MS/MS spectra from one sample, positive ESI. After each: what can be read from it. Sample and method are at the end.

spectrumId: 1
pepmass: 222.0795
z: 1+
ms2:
  86.0606: 61  # C4H8NO+ (loss of C4H8O3S)
  88.0398: 231  # C3H6NO2+ (loss of C5H10O2S)
  98.0605: 370  # C5H8NO+ (loss of C3H8O3S)
  102.0553: 25
  116.0708: 43  # C5H10NO2+ (loss of C3H6O2S)
  124.0395: 37
  130.0863: 23
  158.0811: 999  # C7H12NO3+ (loss of CH4OS)
  180.0688: 32
ID: Ion formula C8H16NO4S+; adduct and structure open. Class: Carboxylic acids and derivatives. tR 3.3 min.

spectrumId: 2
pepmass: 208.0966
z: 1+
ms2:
  81.0340: 94  # C5H5O+ (loss of C6H9NO2)
  98.0607: 90  # C5H8NO+ (loss of C6H6O2)
  101.0602: 225  # C5H9O2+ (loss of C6H5NO)
  111.0445: 105  # C6H7O2+ (loss of C5H7NO)
  120.0811: 176  # C8H10N+ (loss of C3H4O3)
  122.0603: 84  # C7H8NO+ (loss of C4H6O2)
  134.0965: 225  # C9H12N+ (loss of C2H2O3)
  144.0656: 135  # C6H10NO3+ (loss of C5H4)
  148.0754: 120  # C9H10NO+ (loss of C2H4O2)
  149.0598: 179  # C9H9O2+ (loss of C2H5NO)
  162.0914: 316  # C10H12NO+ (loss of CH2O2)
  180.1017: 185  # C10H14NO2+ (loss of CO)
  190.0863: 203  # C11H12NO2+ (loss of H2O)
  208.0967: 999  # C11H14NO3+ (precursor)
ID: Ion formula C11H14NO3+; adduct and structure open. tR 3.9 min.
Structure candidates, most likely first: C#CCCC(=O)NC(CCC#C)C(=O)O as [M+H]+ (in silico) (0.18) | O=C(O)C1CCCN1Cc1ccc(CO)o1 as [M+H-H2O]+ (0.13) | not listed (0.69)

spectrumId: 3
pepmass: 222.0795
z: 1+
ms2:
  88.0399: 262  # C3H6NO2+ (loss of C5H10O2S)
  90.0440: 22
  98.0605: 408  # C5H8NO+ (loss of C3H8O3S)
  100.0761: 42  # C5H10NO+ (loss of C3H6O3S)
  102.0554: 22
  116.0709: 40
  130.0865: 24
  158.0813: 999  # C7H12NO3+ (loss of CH4OS)
  159.0847: 32
  160.0860: 170
  182.0649: 27
  206.0813: 23
ID: Ion C8H16NO4S+, likely [M+H]+ of C8H15NO4S; structure open. Class: Carboxylic acids and derivatives. tR 3.6 min.

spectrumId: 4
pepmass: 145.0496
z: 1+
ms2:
  71.0498: 233  # C4H7O+ (loss of C2H2O3)
  73.0291: 20
  81.0341: 81  # C5H5O+ (loss of CH2O2 + H2O)
  83.0497: 124  # C5H7O+ (loss of CH2O3)
  85.0289: 72  # C4H5O2+ (loss of C2H4O2)
  99.0445: 999  # C5H7O2+ (loss of CH2O2)
  101.0237: 43  # C4H5O3+ (loss of C2H4O)
  127.0391: 168  # C6H7O3+ (loss of H2O)
  145.0495: 299  # C6H9O4+ (precursor)
ID: Ion formula C6H9O4+; adduct and structure open. tR 3.5 min.

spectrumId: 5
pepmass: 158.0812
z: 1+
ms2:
  70.0658: 28  # C4H8N+ (loss of C3H4O3)
  73.0291: 84
  84.0450: 60  # C4H6NO+ (loss of C3H6O2)
  85.0289: 25
  86.0606: 64  # C4H8NO+ (loss of C3H4O2)
  88.0398: 355  # C3H6NO2+ (loss of C4H6O)
  98.0605: 995  # C5H8NO+ (loss of C2H4O2)
  99.0444: 33
  100.0761: 40
  102.0553: 59  # C4H8NO2+ (loss of C3H4O)
  112.0760: 34  # C6H10NO+ (loss of CH2O2)
  116.0709: 151  # C5H10NO2+ (loss of C2H2O)
  130.0863: 54  # C6H12NO2+ (loss of CO)
  158.0812: 999  # C7H12NO3+ (precursor)
ID: Level 3: related to the [M+H]+ ion of N-acetyl-dl-glutamic acid, CC(=O)NC(CCC(=O)O)C(=O)O, with -O2 (-31.9898 Da). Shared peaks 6, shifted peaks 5. That gives C7H11NO3 ([M+H]+). The formula is firmer than the structure. Possibly an in-source product of scan 1. tR 3.4 min.

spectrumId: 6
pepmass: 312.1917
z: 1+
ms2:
  70.0658: 999  # C4H8N+
  72.0815: 181  # C4H10N+
  98.0606: 70  # C5H8NO+
  110.0716: 91  # C5H8N3+
  116.0709: 217  # C5H10NO2+ (loss of C10H16N2O2)
  123.0919: 758  # C7H11N2+ (loss of C8H15NO4)
  165.0659: 38
  169.1335: 299  # C9H17N2O+ (loss of C6H9NO3)
  195.1129: 141  # C10H15N2O2+ (loss of C5H11NO2)
  197.1286: 339  # C10H17N2O2+ (loss of C5H9NO2)
  212.1395: 603  # C10H18N3O2+ (loss of C5H8O2)
  213.1235: 800  # C10H17N2O3+ (loss of C5H9NO)
  266.1866: 45  # C14H24N3O2+ (loss of CH2O2)
  312.1918: 237  # C15H26N3O4+ (precursor)
ID: Val-pro-pro, CC(C)C(N)C(=O)N1CCCC1C(=O)N1CCCC1C(=O)O or a close isomer (C15H25N3O4, [M+H]+). Class: Polypeptides. tR 3.6 min.
Structure candidates for C15H25N3O4 [M+H]+, most likely first: Val-pro-pro, CC(C)C(N)C(=O)N1CCCC1C(=O)N1CCCC1C(=O)O (0.93) | not listed (0.07)

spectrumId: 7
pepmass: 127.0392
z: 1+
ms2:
  70.0294: 28
  71.0498: 97  # C4H7O+ (loss of C2O2)
  81.0340: 562  # C5H5O+ (loss of CH2O2)
  84.0449: 32
  85.0289: 30
  85.0514: 25
  96.0084: 212
  99.0444: 307  # C5H7O2+ (loss of CO)
  109.0286: 999  # C6H5O2+ (loss of H2O)
  110.0239: 116
  127.0387: 496  # C6H7O3+ (precursor)
ID: Ion formula C6H7O3+; adduct and structure open. tR 3.3 min.

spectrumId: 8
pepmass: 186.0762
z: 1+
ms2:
  70.0658: 83  # C4H8N+ (loss of C4H4O4)
  84.0450: 413  # C4H6NO+ (loss of C4H6O3)
  85.0290: 257  # C4H5O2+ (loss of C4H7NO2)
  96.0449: 232  # C5H6NO+ (loss of C3H6O3)
  98.0605: 294  # C5H8NO+ (loss of C3H4O3)
  109.0288: 92  # C6H5O2+ (loss of C2H7NO2)
  112.0397: 129  # C5H6NO2+ (loss of C3H6O2)
  114.0553: 441  # C5H8NO2+ (loss of C3H4O2)
  126.0551: 746  # C6H8NO2+ (loss of C2H4O2)
  138.0550: 999  # C7H8NO2+ (loss of CH4O2)
  140.0707: 105  # C7H10NO2+ (loss of CH2O2)
  144.0656: 480  # C6H10NO3+ (loss of C2H2O)
  168.0655: 192  # C8H10NO3+ (loss of H2O)
  186.0760: 290  # C8H12NO4+ (precursor)
ID: Ion formula C8H12NO4+; adduct and structure open. tR 3.3 min.

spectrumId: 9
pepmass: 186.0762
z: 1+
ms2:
  70.0658: 28
  84.0450: 314  # C4H6NO+ (loss of C4H6O3)
  84.0813: 24
  85.0289: 63  # C4H5O2+ (loss of C4H7NO2)
  98.0604: 43  # C5H8NO+ (loss of C3H4O3)
  112.0760: 528  # C6H10NO+ (loss of C2H2O3)
  114.0552: 78  # C5H8NO2+ (loss of C3H4O2)
  116.0708: 47  # C5H10NO2+ (loss of C3H2O2)
  122.0602: 35
  126.0551: 99  # C6H8NO2+ (loss of C2H4O2)
  140.0706: 999  # C7H10NO2+ (loss of CH2O2)
  144.0655: 318  # C6H10NO3+ (loss of C2H2O)
  168.0654: 31
  186.0762: 112  # C8H12NO4+ (precursor)
ID: Ion formula C8H12NO4+; adduct and structure open. tR 5.0 min.

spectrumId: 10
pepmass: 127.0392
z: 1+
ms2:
  81.0341: 519  # C5H5O+ (loss of CH2O2)
  109.0287: 999  # C6H5O2+ (loss of H2O)
  127.0392: 112  # C6H7O3+ (precursor)
ID: Ion formula C6H7O3+; adduct and structure open. Possibly formed in the source. tR 4.9 min.

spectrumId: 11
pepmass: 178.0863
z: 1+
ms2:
  80.0501: 90  # C5H6N+ (loss of C5H6O2)
  88.0399: 500  # C3H6NO2+ (loss of C7H6)
  93.0705: 74  # C7H9+ (loss of C3H3NO2)
  106.0656: 184  # C7H8N+ (loss of C3H4O2)
  108.0448: 403  # C6H6NO+ (loss of C4H6O)
  120.0811: 999  # C8H10N+ (loss of C2H2O2)
  121.0651: 447  # C8H9O+ (loss of C2H3NO)
  134.0602: 254  # C8H8NO+ (loss of C2H4O)
  134.0965: 403  # C9H12N+ (loss of CO2)
  138.0915: 130
  148.0756: 107  # C9H10NO+ (loss of CH2O)
  152.0708: 263  # C8H10NO2+ (loss of C2H2)
  152.1075: 94
  162.0914: 267
ID: Ion formula C10H12NO2+; adduct and structure open. tR 3.9 min.

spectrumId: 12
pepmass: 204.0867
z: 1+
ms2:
  84.0450: 692  # C4H6NO+ (loss of C4H8O4)
  85.0290: 24
  86.0606: 42  # C4H8NO+ (loss of C4H6O4)
  88.0399: 22  # C3H6NO2+ (loss of C5H8O3)
  102.0554: 179  # C4H8NO2+ (loss of C4H6O3)
  114.0552: 102
  116.0709: 79  # C5H10NO2+ (loss of C3H4O3)
  126.0551: 28  # C6H8NO2+ (loss of C2H6O3)
  130.0326: 22
  130.0500: 71  # C5H8NO3+ (loss of C3H6O2)
  138.0550: 22
  144.0656: 999  # C6H10NO3+ (loss of C2H4O2)
  162.0761: 52  # C6H12NO4+ (loss of C2H2O)
  204.0862: 25  # C8H14NO5+ (precursor)
ID: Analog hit: N-acetyl-dl-glutamic acid | CC(=O)NC(CCC(=O)O)C(=O)O | [M+H]+ | delta +14.0157 | +CH2. (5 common, 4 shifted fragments) So [M+H]+ of C8H13NO5. Probably one more CH2 (methylated form or homolog); the site is not known. The link is tentative. tR 4.9 min.

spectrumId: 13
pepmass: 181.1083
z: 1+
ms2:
  85.0290: 25
  97.0765: 84  # C5H9N2+ (loss of C3H4N2O)
  98.0717: 70  # C4H8N3+ (loss of C4H5NO)
  110.0716: 42  # C5H8N3+ (loss of C3H5NO)
  117.0548: 144
  121.0320: 38
  121.0762: 36
  122.0713: 42  # C6H8N3+ (loss of C2H5NO)
  126.0901: 101
  139.0978: 999  # C6H11N4+ (loss of C2H2O)
  152.0818: 34
  163.0977: 58  # C8H11N4+ (loss of H2O)
  181.1085: 708  # C8H13N4O+ (precursor)
ID: Ion formula C8H13N4O+; adduct and structure open. tR 3.3 min.

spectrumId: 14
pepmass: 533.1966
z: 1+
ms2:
  96.0450: 73  # C5H6NO+
  138.0550: 401  # C7H8NO2+
  148.0373: 65  # C6H7NNaO2+
  208.0583: 89  # C8H11NNaO4+
  226.0685: 358  # C8H13NNaO5+
  244.0797: 255  # C8H15NNaO6+
  258.0942: 78
  330.1148: 98
  351.1175: 103  # C14H20N2NaO7+ (loss of C6H14O6)
  411.1374: 179  # C16H24N2NaO9+ (loss of C4H10O4)
  429.1481: 75  # C16H26N2NaO10+ (loss of C4H8O3)
  461.1745: 186  # C17H30N2NaO11+ (loss of C3H4O2)
  501.1687: 475  # C19H30N2NaO12+ (loss of CH4O)
  533.1956: 999  # C20H34N2NaO13+ (precursor)
ID: Ion C20H34N2NaO13+, likely [M+Na]+ of C20H34N2O13; structure open. tR 4.4 min.
Structure candidates for C20H34N2O13 [M+Na]+, most likely first: COC1OC(CO)C(OC2OC(CO)C(O)C(O)C2NC(C)=O)C(OC(C)C(=O)O)C1NC(C)=O (in silico) (0.18) | not listed (0.82)

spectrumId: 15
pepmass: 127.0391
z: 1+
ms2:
  71.0498: 24
  81.0341: 551  # C5H5O+ (loss of CH2O2)
  99.0445: 41  # C5H7O2+ (loss of CO)
  109.0287: 999  # C6H5O2+ (loss of H2O)
  110.0239: 24
  112.0157: 35
  127.0392: 484  # C6H7O3+ (precursor)
ID: Ion formula C6H7O3+; adduct and structure open. tR 4.5 min.

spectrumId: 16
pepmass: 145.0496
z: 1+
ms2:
  71.0135: 24
  71.0498: 280  # C4H7O+ (loss of C2H2O3)
  81.0341: 104  # C5H5O+ (loss of CH2O2 + H2O)
  83.0133: 26
  83.0498: 137  # C5H7O+ (loss of CH2O3)
  84.0450: 21
  85.0290: 503  # C4H5O2+ (loss of C2H4O2)
  99.0445: 999  # C5H7O2+ (loss of CH2O2)
  127.0391: 265  # C6H7O3+ (loss of H2O)
  130.0500: 26
  131.0535: 139
  145.0496: 276  # C6H9O4+ (precursor)
ID: Ion formula C6H9O4+; adduct and structure open. tR 3.9 min.

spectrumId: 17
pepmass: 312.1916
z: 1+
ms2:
  70.0658: 999  # C4H8N+ pyrrolinium (proline/pyrrolidine immonium)
  72.0814: 182  # C4H10N+ valine immonium
  83.0610: 37
  98.0605: 78
  110.0713: 30
  116.0709: 234  # C5H10NO2+ from *N1CCCC1C(=O)O
  126.0551: 37
  165.0660: 70
  169.1336: 307  # C9H17N2O+ from *C1CCCN1C(=O)C(N)C(C)C
  197.1286: 339  # C10H17N2O2+ from *C(=O)C1CCCN1C(=O)C(N)C(C)C
  211.0716: 38
  213.1234: 763  # C10H17N2O3+ from *N1CCCC1C(=O)N1CCCC1C(=O)O
  220.0968: 38
  312.1916: 113  # C15H26N3O4+ (precursor)
ID: Neutral formula C15H25N3O4 ([M+H]+); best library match Val-pro-pro, SMILES CC(C)C(N)C(=O)N1CCCC1C(=O)N1CCCC1C(=O)O. tR 4.0 min.

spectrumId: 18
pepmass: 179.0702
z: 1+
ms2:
  79.0549: 21  # C6H7+ (loss of C4H4O3)
  81.0705: 31  # C6H9+ (loss of C4H2O3)
  91.0548: 77  # C7H7+ (loss of C3H4O3)
  105.0704: 26
  107.0495: 34  # C7H7O+ (loss of C3H4O2)
  109.0651: 32  # C7H9O+ (loss of C3H2O2)
  119.0494: 225  # C8H7O+ (loss of C2H4O2)
  123.0919: 30
  137.0598: 999  # C8H9O2+ (loss of C2H2O)
  147.0441: 102
  151.0753: 34
  161.0350: 30
  161.0711: 27
  179.0692: 23  # C10H11O3+ (precursor)
ID: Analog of 4-Hydroxycoumarin (O=c1cc(O)c2ccccc2o1); mass difference +16.0313, +CH4. 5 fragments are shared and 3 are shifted. Formula C10H10O3, [M+H]+. The scaffold is a hypothesis. tR 4.7 min.

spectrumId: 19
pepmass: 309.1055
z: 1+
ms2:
  70.0658: 51  # C4H8N+
  91.0549: 56  # C7H7+
  97.0288: 78  # C5H5O2+
  99.0445: 51  # C5H7O2+
  120.0810: 290  # C8H10N+ (loss of C4H8NNaO6)
  127.0394: 44  # C6H7O3+ (loss of C6H11N2NaO3)
  132.0809: 213  # C9H10N+ (loss of C3H8NNaO6)
  136.0619: 999
  166.0478: 53  # C6H9NNaO3+ (loss of C6H9NO3)
  166.0862: 104  # C9H12NO2+ (loss of C3H6NNaO4)
  178.0862: 44  # C10H12NO2+ (loss of C2H6NNaO4)
  246.1122: 44
  264.1225: 160
  292.1177: 222
ID: Ion formula C12H18N2NaO6+; adduct and structure open. This ion alone may not settle the call. tR 4.3 min.

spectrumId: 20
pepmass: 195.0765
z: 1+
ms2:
  70.0658: 104  # C4H8N+ (loss of C5H3NO3)
  105.0337: 27
  125.0711: 999  # C6H9N2O+ (loss of C3H2O2)
  133.0285: 39
  153.0658: 131  # C7H9N2O2+ (loss of C2H2O)
  195.0765: 353  # C9H11N2O3+ (precursor)
ID: Ion formula C9H11N2O3+; adduct and structure open. tR 4.0 min.

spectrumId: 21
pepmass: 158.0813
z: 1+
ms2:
  70.0658: 134  # C4H8N+ (loss of C3H4O3)
  72.0451: 119  # C3H6NO+ (loss of C4H6O2)
  84.0450: 999  # C4H6NO+ (loss of C3H6O2)
  86.0606: 262  # C4H8NO+ (loss of C3H4O2)
  88.0399: 223  # C3H6NO2+ (loss of C4H6O)
  98.0605: 681  # C5H8NO+ (loss of C2H4O2)
  102.0555: 136  # C4H8NO2+ (loss of C3H4O)
  112.0398: 233  # C5H6NO2+ (loss of C2H6O)
  112.0761: 450  # C6H10NO+ (loss of CH2O2)
  116.0709: 388  # C5H10NO2+ (loss of C2H2O)
  130.0501: 108  # C5H8NO3+ (loss of C2H4)
  140.0706: 233  # C7H10NO2+ (loss of H2O)
  144.0656: 145  # C6H10NO3+ (loss of CH2)
  158.0813: 796  # C7H12NO3+ (precursor)
ID: Ion C7H12NO3+, likely [M+H]+ of C7H11NO3; structure open. tR 4.9 min.

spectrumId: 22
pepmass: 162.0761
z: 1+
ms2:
  84.0450: 147  # C4H6NO+ (loss of C2H6O3)
  87.0446: 130  # C4H7O2+ (loss of C2H5NO2)
  102.0554: 999  # C4H8NO2+ (loss of C2H4O2)
  120.0658: 192  # C4H10NO3+ (loss of C2H2O)
  144.0655: 39
ID: Ion formula C6H12NO4+; adduct and structure open. tR 4.6 min.

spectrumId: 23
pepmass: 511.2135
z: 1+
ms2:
  84.0450: 104  # C4H6NO+
  96.0449: 87  # C5H6NO+
  98.0605: 49  # C5H8NO+
  109.0288: 24
  126.0551: 266  # C6H8NO2+
  138.0550: 999  # C7H8NO2+
  144.0656: 143  # C6H10NO3+
  168.0655: 221  # C8H10NO3+
  186.0762: 193  # C8H12NO4+
  204.0867: 320  # C8H14NO5+
  276.1078: 36
ID: Ion formula C20H35N2O13+; adduct and structure open. tR 4.3 min.

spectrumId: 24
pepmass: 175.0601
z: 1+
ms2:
  71.0134: 347  # C3H3O2+ (loss of C4H8O3)
  75.0447: 208  # C3H7O2+ (loss of C4H4O3)
  83.0133: 297  # C4H3O2+ (loss of C3H8O3)
  85.0290: 61  # C4H5O2+ (loss of C3H6O3)
  87.0446: 999  # C4H7O2+ (loss of C3H4O3)
  97.0288: 65  # C5H5O2+ (loss of C2H6O3)
  101.0238: 141  # C4H5O3+ (loss of C3H6O2)
  101.0602: 91  # C5H9O2+ (loss of C2H2O3)
  103.0394: 529  # C4H7O3+ (loss of C3H4O2)
  115.0392: 741  # C5H7O3+ (loss of C2H4O2)
  129.0547: 78  # C6H9O3+ (loss of CH2O2)
  131.0339: 80  # C5H7O4+ (loss of C2H4O)
  157.0496: 55  # C7H9O4+ (loss of H2O)
  175.0601: 219  # C7H11O5+ (precursor)
ID: Ion formula C7H11O5+; adduct and structure open. tR 4.7 min.

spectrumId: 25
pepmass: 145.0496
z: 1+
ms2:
  71.0135: 43  # C3H3O2+ (loss of C3H6O2)
  71.0498: 238  # C4H7O+ (loss of C2H2O3)
  81.0341: 84  # C5H5O+ (loss of CH2O2 + H2O)
  84.0450: 349
  85.0290: 999  # C4H5O2+ (loss of C2H4O2)
  85.0482: 663
  95.0132: 96  # C5H3O2+ (loss of CH6O2)
  99.0445: 907  # C5H7O2+ (loss of CH2O2)
  103.0393: 57  # C4H7O3+ (loss of C2H2O)
  113.0236: 42  # C5H5O3+ (loss of CH4O)
  117.0551: 28
  117.0744: 37
  127.0391: 172  # C6H7O3+ (loss of H2O)
  145.0497: 238  # C6H9O4+ (precursor)
ID: Ion formula C6H9O4+; adduct and structure open. tR 5.1 min.

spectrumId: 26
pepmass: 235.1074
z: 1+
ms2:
  81.0341: 95  # C5H5O+ (loss of C7H10N2O2)
  110.0717: 181
  130.0653: 440  # C9H8N+ (loss of C3H7NO3)
  132.0444: 156  # C8H6NO+ (loss of C4H9NO2)
  134.0604: 141  # C8H8NO+ (loss of C4H7NO2)
  136.0760: 107  # C8H10NO+ (loss of C4H5NO2)
  152.0706: 299  # C8H10NO2+ (loss of C4H5NO)
  157.0764: 200  # C10H9N2+ (loss of C2H6O3)
  158.0602: 641  # C10H8NO+ (loss of C2H7NO2)
  161.0712: 106  # C9H9N2O+ (loss of C3H6O2)
  175.0867: 859  # C10H11N2O+ (loss of C2H4O2)
  217.0638: 111
  217.0973: 255  # C12H13N2O2+ (loss of H2O)
  235.1091: 999  # C12H15N2O3+ (precursor)
ID: Ion C12H15N2O3+, likely [M+H]+ of C12H14N2O3; structure open. tR 4.6 min.

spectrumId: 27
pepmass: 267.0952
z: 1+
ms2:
  70.0658: 58  # C4H8N+ (loss of C6H8NNaO5)
  83.0499: 50  # C5H7O+ (loss of C5H9N2NaO4)
  120.0812: 58  # C8H10N+ (loss of C2H6NNaO5)
  124.0394: 131  # C6H6NO2+ (loss of C4H10NNaO3)
  136.0619: 999
  152.0569: 526
  162.0917: 49
  180.0630: 95  # C7H11NNaO3+ (loss of C3H5NO2)
  181.0669: 198
  209.1291: 41
  220.0973: 47
  222.1117: 65
  240.1037: 328
  250.1063: 56
ID: Ion C10H16N2NaO5+, likely [M+Na]+ of C10H16N2O5; structure open. Class: Carboxylic acids and derivatives. This ion alone may not settle the call. tR 4.6 min.

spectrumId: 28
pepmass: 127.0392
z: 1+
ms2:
  71.0498: 26
  81.0341: 533  # C5H5O+ (loss of CH2O2)
  99.0445: 50  # C5H7O2+ (loss of CO)
  109.0287: 999  # C6H5O2+ (loss of H2O)
  110.0239: 35
  127.0389: 306  # C6H7O3+ (precursor)
ID: Ion formula C6H7O3+; adduct and structure open. tR 3.7 min.

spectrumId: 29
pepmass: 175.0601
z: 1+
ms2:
  71.0134: 105  # C3H3O2+ (loss of C4H8O3)
  73.0291: 253  # C3H5O2+ (loss of C4H6O3)
  83.0134: 560  # C4H3O2+ (loss of C3H8O3)
  85.0289: 180  # C4H5O2+ (loss of C3H6O3)
  87.0446: 698  # C4H7O2+ (loss of C3H4O3)
  97.0288: 937  # C5H5O2+ (loss of C2H6O3)
  101.0237: 613  # C4H5O3+ (loss of C3H6O2)
  103.0393: 153  # C4H7O3+ (loss of C3H4O2)
  115.0392: 999  # C5H7O3+ (loss of C2H4O2)
  129.0547: 93  # C6H9O3+ (loss of CH2O2)
  130.0653: 112
  156.9952: 99
  158.0600: 142
  175.0609: 181  # C7H11O5+ (precursor)
ID: Ion formula C7H11O5+; adduct and structure open. tR 5.1 min.

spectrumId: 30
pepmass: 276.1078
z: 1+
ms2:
  81.0340: 23
  84.0450: 78  # C4H6NO+ (loss of C7H12O6)
  96.0448: 118  # C5H6NO+ (loss of C6H12O6)
  97.0288: 27
  98.0605: 73  # C5H8NO+ (loss of C6H10O6)
  109.0287: 35
  126.0551: 168  # C6H8NO2+ (loss of C5H10O5)
  138.0549: 999  # C7H8NO2+ (loss of C4H10O5)
  144.0655: 191  # C6H10NO3+ (loss of C5H8O4)
  168.0655: 130  # C8H10NO3+ (loss of C3H8O4)
  186.0760: 84  # C8H12NO4+ (loss of C3H6O3)
  259.1438: 35
ID: Ion formula C11H18NO7+; adduct and structure open. Class: Organooxygen compounds. tR 5.2 min.

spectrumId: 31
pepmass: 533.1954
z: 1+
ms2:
  96.0449: 81  # C5H6NO+
  126.0555: 75  # C6H8NO2+
  138.0551: 378  # C7H8NO2+
  208.0576: 103  # C8H11NNaO4+
  226.0686: 344  # C8H13NNaO5+
  244.0793: 252  # C8H15NNaO6+
  298.0888: 58
  330.1152: 71
  351.1160: 121  # C14H20N2NaO7+ (loss of C6H14O6)
  411.1376: 146  # C16H24N2NaO9+ (loss of C4H10O4)
  429.1484: 64  # C16H26N2NaO10+ (loss of C4H8O3)
  461.1735: 199
  501.1691: 437  # C19H30N2NaO12+ (loss of CH4O)
  533.1954: 999  # C20H34N2NaO13+ (precursor)
ID: Ion C20H34N2NaO13+, likely [M+Na]+ of C20H34N2O13; structure open. Class: Organooxygen compounds. tR 4.4 min.
Structure candidates for C20H34N2O13 [M+Na]+, most likely first: COC1OC(CO)C(OC2OC(CO)C(O)C(O)C2NC(C)=O)C(OC(C)C(=O)O)C1NC(C)=O (in silico) (0.18) | not listed (0.82)

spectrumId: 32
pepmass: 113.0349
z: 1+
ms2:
  70.0294: 365  # C3H4NO+ (loss of HNCO)
  71.0134: 76  # C3H3O2+ (loss of CH2N2)
  71.0497: 40
  85.0289: 99
  85.0653: 29
  95.0132: 52
  95.0243: 38  # C4H3N2O+ (loss of H2O)
  95.0495: 91
  96.0084: 278  # C4H2NO2+ (loss of NH3)
  113.0347: 999  # C4H5N2O2+ (precursor)
ID: Ion C4H5N2O2+, likely [M+H]+ of C4H4N2O2; structure open. tR 4.8 min.
Structure candidates for C4H4N2O2 [M+H]+, most likely first: Uracil, O=c1cc[nH]c(=O)[nH]1 (0.30) | N=c1cc[nH]c(=O)o1 (in silico) (0.04) | not listed (0.66)

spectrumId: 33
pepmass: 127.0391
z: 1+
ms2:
  71.0498: 32
  81.0341: 518  # C5H5O+ (loss of CH2O2)
  85.0514: 28
  99.0445: 50  # C5H7O2+ (loss of CO)
  109.0287: 999  # C6H5O2+ (loss of H2O)
  110.0240: 71
  127.0390: 345  # C6H7O3+ (precursor)
ID: Ion formula C6H7O3+; adduct and structure open. tR 4.1 min.

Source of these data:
Organism listed for the study: Streptomyces
Instrument: Q Exactive
Genotype: wild type
Extract: methanol
Title: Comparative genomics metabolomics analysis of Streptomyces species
